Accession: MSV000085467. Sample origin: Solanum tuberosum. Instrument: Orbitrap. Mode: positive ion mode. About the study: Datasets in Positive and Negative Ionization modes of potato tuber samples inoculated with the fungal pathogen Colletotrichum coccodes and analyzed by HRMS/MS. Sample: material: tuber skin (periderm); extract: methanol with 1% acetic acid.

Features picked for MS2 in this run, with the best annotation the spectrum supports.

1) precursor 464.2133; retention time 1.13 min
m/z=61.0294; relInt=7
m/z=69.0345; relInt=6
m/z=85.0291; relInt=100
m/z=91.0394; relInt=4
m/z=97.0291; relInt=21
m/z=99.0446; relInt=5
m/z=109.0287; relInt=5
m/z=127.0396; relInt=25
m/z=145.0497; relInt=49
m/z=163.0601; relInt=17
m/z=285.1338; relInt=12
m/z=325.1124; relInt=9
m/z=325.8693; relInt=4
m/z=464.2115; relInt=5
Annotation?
C20H34NO11+; most likely C20H30O11 as [M+NH4]+. No structure assigned. Likely class: Organooxygen compounds. Estimated probability 0.99.
Ranked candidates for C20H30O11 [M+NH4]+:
- OCC1OC(OCC2OC(OCCc3ccccc3)C(O)C(O)C2O)C(O)C(O)C1O: 0.13
- Phenethyl sophoroside, OCC1OC(OC2C(OCCc3ccccc3)OC(CO)C(O)C2O)C(O)C(O)C1O: 0.07
- other: 0.80
Peak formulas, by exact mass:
- m/z 61.0294 C2H5O2+
- m/z 69.0345 C4H5O+
- m/z 85.0291 C4H5O2+
- m/z 97.0291 C5H5O2+
- m/z 99.0446 C5H7O2+
- m/z 109.0287 C6H5O2+
- m/z 127.0396 C6H7O3+
- m/z 145.0497 C6H9O4+
- m/z 163.0601 C6H11O5+
- m/z 285.1338 C14H21O6+
- m/z 325.1124 C12H21O10+
- m/z 464.2115 C20H34NO11+ precursor

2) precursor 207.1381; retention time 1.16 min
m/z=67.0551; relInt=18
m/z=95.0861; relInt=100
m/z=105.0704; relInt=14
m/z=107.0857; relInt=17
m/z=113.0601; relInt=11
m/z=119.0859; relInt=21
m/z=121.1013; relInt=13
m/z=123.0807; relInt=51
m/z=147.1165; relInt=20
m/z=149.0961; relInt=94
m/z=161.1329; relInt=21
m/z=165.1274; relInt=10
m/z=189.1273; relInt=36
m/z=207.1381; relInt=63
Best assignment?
Composition C13H19O2+; not identified further. Estimated probability 1.00.
Peak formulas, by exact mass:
- m/z 67.0551 C5H7+
- m/z 95.0861 C7H11+
- m/z 105.0704 C8H9+
- m/z 107.0857 C8H11+
- m/z 113.0601 C6H9O2+ (loss of C7H10)
- m/z 119.0859 C9H11+ (loss of C4H8O2)
- m/z 121.1013 C9H13+ (loss of C4H6O2)
- m/z 123.0807 C8H11O+ (loss of C5H8O)
- m/z 147.1165 C11H15+ (loss of C2H4O2)
- m/z 149.0961 C10H13O+ (loss of C3H6O)
- m/z 161.1329 C12H17+ (loss of CH2O2)
- m/z 165.1274 C11H17O+ (loss of C2H2O)
- m/z 189.1273 C13H17O+ (loss of H2O)
- m/z 207.1381 C13H19O2+ precursor

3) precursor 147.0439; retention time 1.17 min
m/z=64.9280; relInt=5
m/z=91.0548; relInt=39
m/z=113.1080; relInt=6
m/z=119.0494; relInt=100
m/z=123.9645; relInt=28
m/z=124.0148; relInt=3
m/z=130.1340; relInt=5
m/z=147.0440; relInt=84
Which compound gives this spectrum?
Composition C9H7O2+; not identified further. May be an in-source fragment. Estimated probability 1.00.
Peak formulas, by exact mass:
- m/z 91.0548 C7H7+ (loss of C2O2)
- m/z 119.0494 C8H7O+ (loss of CO)
- m/z 147.0440 C9H7O2+ precursor

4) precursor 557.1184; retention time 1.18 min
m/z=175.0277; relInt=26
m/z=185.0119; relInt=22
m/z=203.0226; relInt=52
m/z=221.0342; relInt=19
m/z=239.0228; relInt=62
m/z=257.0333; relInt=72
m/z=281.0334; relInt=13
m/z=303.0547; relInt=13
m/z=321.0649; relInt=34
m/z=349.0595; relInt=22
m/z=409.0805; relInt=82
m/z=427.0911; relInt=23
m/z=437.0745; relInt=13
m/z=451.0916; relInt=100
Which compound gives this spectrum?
Unassigned.

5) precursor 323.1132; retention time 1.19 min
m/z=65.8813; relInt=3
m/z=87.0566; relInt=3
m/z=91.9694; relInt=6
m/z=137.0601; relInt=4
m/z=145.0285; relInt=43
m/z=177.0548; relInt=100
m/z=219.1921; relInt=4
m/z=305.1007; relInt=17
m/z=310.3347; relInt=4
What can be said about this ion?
Composition C16H19O7+; not identified further. Likely class: Cinnamic acids and derivatives. Estimated probability 0.99.
Peak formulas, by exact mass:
- m/z 137.0601 C8H9O2+
- m/z 145.0285 C9H5O2+
- m/z 177.0548 C10H9O3+

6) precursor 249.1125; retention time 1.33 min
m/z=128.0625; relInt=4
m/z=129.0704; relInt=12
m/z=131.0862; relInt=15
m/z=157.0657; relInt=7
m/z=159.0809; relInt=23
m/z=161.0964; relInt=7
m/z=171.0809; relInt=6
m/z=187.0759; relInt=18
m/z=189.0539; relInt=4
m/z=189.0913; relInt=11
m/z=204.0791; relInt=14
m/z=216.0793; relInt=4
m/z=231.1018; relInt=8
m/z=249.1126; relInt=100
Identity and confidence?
Composition C14H17O4+; not identified further. Estimated probability 1.00.
Peak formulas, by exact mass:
- m/z 128.0625 C10H8+•
- m/z 129.0704 C10H9+
- m/z 131.0862 C10H11+
- m/z 157.0657 C11H9O+ (loss of C3H8O3)
- m/z 159.0809 C11H11O+ (loss of C3H6O3)
- m/z 161.0964 C11H13O+ (loss of C3H4O3)
- m/z 171.0809 C12H11O+ (loss of C2H6O3)
- m/z 187.0759 C12H11O2+ (loss of C2H6O2)
- m/z 189.0913 C12H13O2+ (loss of C2H4O2)
- m/z 204.0791 C12H12O3+•
- m/z 216.0793 C13H12O3+•
- m/z 231.1018 C14H15O3+ (loss of H2O)
- m/z 249.1126 C14H17O4+ precursor

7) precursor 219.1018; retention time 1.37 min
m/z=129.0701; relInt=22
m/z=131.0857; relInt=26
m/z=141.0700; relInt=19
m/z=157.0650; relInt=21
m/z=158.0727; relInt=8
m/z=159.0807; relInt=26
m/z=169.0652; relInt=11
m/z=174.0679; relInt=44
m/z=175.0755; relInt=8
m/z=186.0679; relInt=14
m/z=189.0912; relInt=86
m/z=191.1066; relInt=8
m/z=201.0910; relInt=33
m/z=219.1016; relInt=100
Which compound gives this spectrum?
Composition C13H15O3+; not identified further. Estimated probability 1.00.
Peak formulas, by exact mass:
- m/z 129.0701 C10H9+ (loss of C3H6O3)
- m/z 131.0857 C10H11+ (loss of C3H4O3)
- m/z 141.0700 C11H9+ (loss of C2H6O3)
- m/z 157.0650 C11H9O+ (loss of C2H6O2)
- m/z 159.0807 C11H11O+ (loss of C2H4O2)
- m/z 169.0652 C12H9O+ (loss of CH6O2)
- m/z 174.0679 C11H10O2+•
- m/z 175.0755 C11H11O2+ (loss of C2H4O)
- m/z 186.0679 C12H10O2+•
- m/z 189.0912 C12H13O2+ (loss of CH2O)
- m/z 191.1066 C12H15O2+ (loss of CO)
- m/z 201.0910 C13H13O2+ (loss of H2O)
- m/z 219.1016 C13H15O3+ precursor

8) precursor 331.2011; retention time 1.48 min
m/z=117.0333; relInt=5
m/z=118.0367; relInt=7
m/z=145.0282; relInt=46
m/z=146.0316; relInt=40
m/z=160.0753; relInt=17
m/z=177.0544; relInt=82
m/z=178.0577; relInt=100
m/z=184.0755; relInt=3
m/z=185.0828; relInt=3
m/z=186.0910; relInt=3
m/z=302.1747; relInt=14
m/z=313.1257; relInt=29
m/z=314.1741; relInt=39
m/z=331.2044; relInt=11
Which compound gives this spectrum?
Unassigned.

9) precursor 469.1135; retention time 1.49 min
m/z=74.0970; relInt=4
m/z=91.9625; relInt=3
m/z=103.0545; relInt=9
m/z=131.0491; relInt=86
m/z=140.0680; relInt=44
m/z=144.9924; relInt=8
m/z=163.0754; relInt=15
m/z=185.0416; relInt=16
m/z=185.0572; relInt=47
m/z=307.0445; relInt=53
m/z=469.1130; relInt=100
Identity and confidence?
Unassigned.

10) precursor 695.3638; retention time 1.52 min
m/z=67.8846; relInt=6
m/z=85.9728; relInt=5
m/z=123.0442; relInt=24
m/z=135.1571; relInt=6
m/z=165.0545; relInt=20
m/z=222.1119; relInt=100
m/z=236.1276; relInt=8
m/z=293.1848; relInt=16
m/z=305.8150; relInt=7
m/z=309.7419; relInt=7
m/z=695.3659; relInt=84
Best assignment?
Composition C37H51N4O9+; not identified further. Estimated probability 0.99.
Peak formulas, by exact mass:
- m/z 123.0442 C7H7O2+
- m/z 165.0545 C9H9O3+
- m/z 222.1119 C10H14N4O2+•
- m/z 695.3659 C37H51N4O9+ precursor

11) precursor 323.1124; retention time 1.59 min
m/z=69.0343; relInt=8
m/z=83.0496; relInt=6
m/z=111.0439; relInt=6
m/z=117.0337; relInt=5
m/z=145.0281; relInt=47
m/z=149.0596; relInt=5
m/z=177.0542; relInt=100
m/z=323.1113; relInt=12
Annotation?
Composition C16H19O7+; not identified further. Likely class: Cinnamic acids and derivatives. Estimated probability 1.00.
Peak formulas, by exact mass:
- m/z 69.0343 C4H5O+
- m/z 83.0496 C5H7O+
- m/z 111.0439 C6H7O2+
- m/z 117.0337 C8H5O+
- m/z 145.0281 C9H5O2+
- m/z 149.0596 C9H9O2+
- m/z 177.0542 C10H9O3+
- m/z 323.1113 C16H19O7+ precursor

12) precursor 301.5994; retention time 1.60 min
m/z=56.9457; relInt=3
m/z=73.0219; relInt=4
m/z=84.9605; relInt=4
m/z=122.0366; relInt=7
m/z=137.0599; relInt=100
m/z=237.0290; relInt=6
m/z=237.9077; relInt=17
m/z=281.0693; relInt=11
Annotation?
No annotation.

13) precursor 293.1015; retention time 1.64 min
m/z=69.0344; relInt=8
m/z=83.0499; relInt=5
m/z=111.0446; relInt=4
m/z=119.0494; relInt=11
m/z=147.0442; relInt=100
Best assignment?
Composition C15H17O6+; not identified further. Likely class: Cinnamic acids and derivatives. Estimated probability 0.99.
Peak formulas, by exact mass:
- m/z 69.0344 C4H5O+
- m/z 83.0499 C5H7O+
- m/z 111.0446 C6H7O2+
- m/z 119.0494 C8H7O+
- m/z 147.0442 C9H7O2+

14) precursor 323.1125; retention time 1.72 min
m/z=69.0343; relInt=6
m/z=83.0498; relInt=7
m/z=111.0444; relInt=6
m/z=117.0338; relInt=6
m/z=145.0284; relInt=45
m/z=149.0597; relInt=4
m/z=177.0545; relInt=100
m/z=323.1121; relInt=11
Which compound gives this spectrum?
Composition C16H19O7+; not identified further. Likely class: Cinnamic acids and derivatives. Estimated probability 1.00.
Peak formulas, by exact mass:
- m/z 69.0343 C4H5O+
- m/z 83.0498 C5H7O+
- m/z 111.0444 C6H7O2+
- m/z 117.0338 C8H5O+
- m/z 145.0284 C9H5O2+
- m/z 177.0545 C10H9O3+
- m/z 323.1121 C16H19O7+ precursor

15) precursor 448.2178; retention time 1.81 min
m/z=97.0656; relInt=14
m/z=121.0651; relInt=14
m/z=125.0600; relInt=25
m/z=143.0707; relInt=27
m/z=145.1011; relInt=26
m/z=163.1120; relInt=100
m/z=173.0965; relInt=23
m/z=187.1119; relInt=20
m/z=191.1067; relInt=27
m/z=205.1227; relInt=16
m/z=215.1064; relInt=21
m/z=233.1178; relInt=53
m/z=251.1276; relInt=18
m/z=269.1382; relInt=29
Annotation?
C20H34NO10+; most likely C20H30O10 as [M+NH4]+. No structure assigned. Estimated probability 0.99.
Ranked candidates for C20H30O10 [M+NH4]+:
- CC(C=CC(=O)O)=CC=CCC(OC1OC(CO)C(O)C(O)C1O)C(C)CC(=O)O: 0.41
- other: 0.59
Peak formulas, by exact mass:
- m/z 97.0656 C6H9O+
- m/z 121.0651 C8H9O+
- m/z 125.0600 C7H9O2+
- m/z 143.0707 C7H11O3+
- m/z 145.1011 C11H13+
- m/z 163.1120 C11H15O+
- m/z 173.0965 C12H13O+
- m/z 187.1119 C13H15O+
- m/z 191.1067 C12H15O2+
- m/z 205.1227 C13H17O2+
- m/z 215.1064 C14H15O2+
- m/z 233.1178 C14H17O3+
- m/z 251.1276 C14H19O4+
- m/z 269.1382 C14H21O5+

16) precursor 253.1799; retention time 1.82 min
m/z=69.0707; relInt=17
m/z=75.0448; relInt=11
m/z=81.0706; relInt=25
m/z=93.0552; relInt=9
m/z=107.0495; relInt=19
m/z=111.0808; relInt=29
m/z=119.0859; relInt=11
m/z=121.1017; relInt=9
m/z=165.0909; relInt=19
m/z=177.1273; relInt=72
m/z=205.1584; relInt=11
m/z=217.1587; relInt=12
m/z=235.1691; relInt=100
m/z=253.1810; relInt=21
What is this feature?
C15H25O3+; most likely C15H24O3 as [M+H]+. No structure assigned. Estimated probability 0.97.
Peak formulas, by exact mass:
- m/z 69.0707 C5H9+
- m/z 75.0448 C3H7O2+
- m/z 81.0706 C6H9+
- m/z 93.0552 C3H9O3+
- m/z 107.0495 C7H7O+
- m/z 111.0808 C7H11O+
- m/z 119.0859 C9H11+
- m/z 121.1017 C9H13+
- m/z 165.0909 C10H13O2+ (loss of C5H12O)
- m/z 177.1273 C12H17O+ (loss of C3H8O2)
- m/z 205.1584 C14H21O+ (loss of CH4O2)
- m/z 217.1587 C15H21O+ (loss of 2 H2O)
- m/z 235.1691 C15H23O2+ (loss of H2O)
- m/z 253.1810 C15H25O3+ precursor

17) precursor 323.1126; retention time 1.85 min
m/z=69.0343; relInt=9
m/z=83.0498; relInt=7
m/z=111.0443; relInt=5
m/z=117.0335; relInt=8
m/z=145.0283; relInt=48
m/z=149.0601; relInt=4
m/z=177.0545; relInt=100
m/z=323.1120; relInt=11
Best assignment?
Composition C16H19O7+; not identified further. Likely class: Cinnamic acids and derivatives. Estimated probability 1.00.
Peak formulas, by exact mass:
- m/z 69.0343 C4H5O+
- m/z 83.0498 C5H7O+
- m/z 111.0443 C6H7O2+
- m/z 117.0335 C8H5O+
- m/z 145.0283 C9H5O2+
- m/z 177.0545 C10H9O3+
- m/z 323.1120 C16H19O7+ precursor

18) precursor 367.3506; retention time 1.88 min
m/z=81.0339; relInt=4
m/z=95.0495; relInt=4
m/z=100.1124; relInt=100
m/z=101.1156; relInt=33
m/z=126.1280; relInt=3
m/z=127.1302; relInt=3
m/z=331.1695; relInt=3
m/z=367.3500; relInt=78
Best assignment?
Unknown.

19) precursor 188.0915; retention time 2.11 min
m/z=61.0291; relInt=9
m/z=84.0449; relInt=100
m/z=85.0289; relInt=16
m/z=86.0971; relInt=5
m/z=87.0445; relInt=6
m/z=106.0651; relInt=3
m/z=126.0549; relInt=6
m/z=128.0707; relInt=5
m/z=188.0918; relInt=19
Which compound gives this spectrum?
Composition C8H14NO4+; not identified further. Estimated probability 1.00.
Peak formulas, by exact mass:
- m/z 61.0291 C2H5O2+
- m/z 84.0449 C4H6NO+
- m/z 85.0289 C4H5O2+
- m/z 86.0971 C5H12N+
- m/z 87.0445 C4H7O2+
- m/z 126.0549 C6H8NO2+ (loss of C2H6O2)
- m/z 128.0707 C6H10NO2+ (loss of C2H4O2)
- m/z 188.0918 C8H14NO4+ precursor

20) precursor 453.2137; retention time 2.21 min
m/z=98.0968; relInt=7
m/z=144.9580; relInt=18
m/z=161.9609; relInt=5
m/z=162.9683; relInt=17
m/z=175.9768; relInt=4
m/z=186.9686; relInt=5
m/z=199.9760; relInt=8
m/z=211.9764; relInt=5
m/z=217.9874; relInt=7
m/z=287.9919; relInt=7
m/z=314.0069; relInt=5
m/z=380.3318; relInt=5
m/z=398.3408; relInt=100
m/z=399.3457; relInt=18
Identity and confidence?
Not annotated.

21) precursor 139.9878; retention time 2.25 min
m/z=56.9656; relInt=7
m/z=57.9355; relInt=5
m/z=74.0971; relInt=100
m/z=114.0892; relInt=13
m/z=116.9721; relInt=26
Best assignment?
Unknown.

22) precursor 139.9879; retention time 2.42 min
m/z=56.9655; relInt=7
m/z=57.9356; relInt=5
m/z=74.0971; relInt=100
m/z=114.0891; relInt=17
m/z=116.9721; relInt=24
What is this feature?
No annotation.

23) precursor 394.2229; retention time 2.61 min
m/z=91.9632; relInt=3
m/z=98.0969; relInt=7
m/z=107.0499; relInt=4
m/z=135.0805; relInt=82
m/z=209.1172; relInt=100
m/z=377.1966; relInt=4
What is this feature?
Composition C21H32NO6+; not identified further. Likely class: Benzene and substituted derivatives. Estimated probability 1.00.
Peak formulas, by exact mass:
- m/z 135.0805 C9H11O+
- m/z 209.1172 C12H17O3+
- m/z 377.1966 C21H29O6+ (loss of NH3)

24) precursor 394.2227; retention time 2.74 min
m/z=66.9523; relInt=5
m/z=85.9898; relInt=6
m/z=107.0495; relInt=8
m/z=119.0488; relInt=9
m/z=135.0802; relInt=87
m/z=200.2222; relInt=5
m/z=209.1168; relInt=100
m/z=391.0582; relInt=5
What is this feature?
Bisphenol A bis(2,3-dihydroxypropyl) ether, CC(C)(c1ccc(OCC(O)CO)cc1)c1ccc(OCC(O)CO)cc1; C21H28O6, [M+NH4]+. No standard was run. Likely class: Benzene and substituted derivatives. Estimated probability 0.92.
Ranked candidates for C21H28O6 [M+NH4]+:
- Bisphenol A bis(2,3-dihydroxypropyl) ether, CC(C)(c1ccc(OCC(O)CO)cc1)c1ccc(OCC(O)CO)cc1: 0.92
- other: 0.08
Peak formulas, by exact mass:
- m/z 107.0495 C7H7O+
- m/z 119.0488 C8H7O+
- m/z 135.0802 C9H11O+
- m/z 209.1168 C12H17O3+ (*C(C)(C)c1ccc(OCC(O)CO)cc1)

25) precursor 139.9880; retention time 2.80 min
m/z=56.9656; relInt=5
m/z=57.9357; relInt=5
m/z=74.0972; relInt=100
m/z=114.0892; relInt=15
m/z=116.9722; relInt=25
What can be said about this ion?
No confident match or formula.

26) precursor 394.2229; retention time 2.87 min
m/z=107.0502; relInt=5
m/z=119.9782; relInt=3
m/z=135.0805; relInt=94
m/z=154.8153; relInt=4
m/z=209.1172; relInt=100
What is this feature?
Bisphenol A bis(2,3-dihydroxypropyl) ether, CC(C)(c1ccc(OCC(O)CO)cc1)c1ccc(OCC(O)CO)cc1; C21H28O6, [M+NH4]+. No standard was run. Likely class: Benzene and substituted derivatives. Estimated probability 0.93.
Ranked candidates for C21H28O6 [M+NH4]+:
- Bisphenol A bis(2,3-dihydroxypropyl) ether, CC(C)(c1ccc(OCC(O)CO)cc1)c1ccc(OCC(O)CO)cc1: 0.93
- other: 0.07
Peak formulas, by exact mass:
- m/z 107.0502 C7H7O+
- m/z 135.0805 C9H11O+
- m/z 209.1172 C12H17O3+ (*C(C)(C)c1ccc(OCC(O)CO)cc1)

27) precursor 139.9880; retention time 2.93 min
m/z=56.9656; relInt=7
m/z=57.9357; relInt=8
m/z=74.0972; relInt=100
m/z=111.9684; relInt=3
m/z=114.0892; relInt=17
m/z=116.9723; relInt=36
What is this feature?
No annotation.

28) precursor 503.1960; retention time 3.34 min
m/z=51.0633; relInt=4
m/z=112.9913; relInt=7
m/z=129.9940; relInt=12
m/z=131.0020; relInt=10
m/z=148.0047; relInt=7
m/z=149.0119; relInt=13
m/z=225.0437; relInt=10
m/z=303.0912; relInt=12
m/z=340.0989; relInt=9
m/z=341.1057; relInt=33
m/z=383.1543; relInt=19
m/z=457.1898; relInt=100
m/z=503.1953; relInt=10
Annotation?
Unassigned.

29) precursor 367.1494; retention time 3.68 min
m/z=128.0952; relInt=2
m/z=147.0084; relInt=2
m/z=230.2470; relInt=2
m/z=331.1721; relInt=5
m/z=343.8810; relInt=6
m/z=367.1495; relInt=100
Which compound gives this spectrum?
Unassigned.

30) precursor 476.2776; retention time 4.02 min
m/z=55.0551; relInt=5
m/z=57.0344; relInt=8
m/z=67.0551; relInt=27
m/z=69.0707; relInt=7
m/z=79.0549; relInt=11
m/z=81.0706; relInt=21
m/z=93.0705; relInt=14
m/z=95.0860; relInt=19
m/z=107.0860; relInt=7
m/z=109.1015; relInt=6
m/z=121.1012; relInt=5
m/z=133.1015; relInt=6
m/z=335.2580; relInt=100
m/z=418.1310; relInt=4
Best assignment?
[M+H]+ of LPE 18:3, C23H42NO7P (rule-based lipid annotation).
Peak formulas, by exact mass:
- m/z 55.0551 C4H7+
- m/z 57.0344 C3H5O+
- m/z 67.0551 C5H7+
- m/z 69.0707 C5H9+
- m/z 79.0549 C6H7+
- m/z 81.0706 C6H9+
- m/z 93.0705 C7H9+
- m/z 95.0860 C7H11+
- m/z 107.0860 C8H11+
- m/z 109.1015 C8H13+
- m/z 121.1012 C9H13+
- m/z 133.1015 C10H13+
- m/z 335.2580 C21H35O3+

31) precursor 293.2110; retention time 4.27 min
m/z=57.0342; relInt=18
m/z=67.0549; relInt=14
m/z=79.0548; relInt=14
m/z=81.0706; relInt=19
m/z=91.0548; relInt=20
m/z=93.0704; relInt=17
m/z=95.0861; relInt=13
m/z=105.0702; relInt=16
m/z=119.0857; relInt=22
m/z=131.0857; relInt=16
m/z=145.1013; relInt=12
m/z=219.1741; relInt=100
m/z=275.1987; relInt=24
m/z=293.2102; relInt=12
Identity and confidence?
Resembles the [M+H-H2O]+ spectrum of a known compound (CC(=CCCC1(C)C2CCC(C2)C1(C)O)C(=O)O, m/z 235.1693); the precursor differs by +C3H6O. Ion formula C18H29O3+. The link is tentative.
Peak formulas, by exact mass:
- m/z 79.0548 C6H7+
- m/z 81.0706 C6H9+
- m/z 91.0548 C7H7+
- m/z 93.0704 C7H9+
- m/z 95.0861 C7H11+
- m/z 105.0702 C8H9+
- m/z 119.0857 C9H11+
- m/z 131.0857 C10H11+
- m/z 145.1013 C11H13+
- m/z 219.1741 C15H23O+ (loss of C3H6O2)
- m/z 293.2102 C18H29O3+ precursor

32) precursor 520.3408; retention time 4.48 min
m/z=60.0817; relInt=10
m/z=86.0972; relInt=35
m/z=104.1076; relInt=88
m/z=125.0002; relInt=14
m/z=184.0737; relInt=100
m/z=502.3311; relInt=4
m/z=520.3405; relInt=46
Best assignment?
[M+H]+ of LPC 18:2, C26H50NO7P (rule-based lipid annotation).
Peak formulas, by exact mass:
- m/z 60.0817 C3H10N+
- m/z 86.0972 C5H12N+
- m/z 104.1076 C5H14NO+
- m/z 125.0002 C2H6O4P+
- m/z 184.0737 C5H15NO4P+
- m/z 520.3405 C26H51NO7P+ precursor

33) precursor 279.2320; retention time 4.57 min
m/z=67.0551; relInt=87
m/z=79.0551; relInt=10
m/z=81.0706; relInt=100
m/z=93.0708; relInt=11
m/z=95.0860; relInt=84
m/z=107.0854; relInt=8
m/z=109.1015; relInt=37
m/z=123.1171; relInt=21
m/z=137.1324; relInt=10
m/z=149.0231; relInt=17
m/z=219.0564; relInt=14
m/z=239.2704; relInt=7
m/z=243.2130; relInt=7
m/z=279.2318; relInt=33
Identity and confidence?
Composition C18H31O2+; not identified further. Estimated probability 1.00.
Peak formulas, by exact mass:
- m/z 67.0551 C5H7+
- m/z 79.0551 C6H7+
- m/z 81.0706 C6H9+
- m/z 93.0708 C7H9+
- m/z 95.0860 C7H11+
- m/z 107.0854 C8H11+
- m/z 109.1015 C8H13+
- m/z 123.1171 C9H15+
- m/z 137.1324 C10H17+
- m/z 279.2318 C18H31O2+ precursor
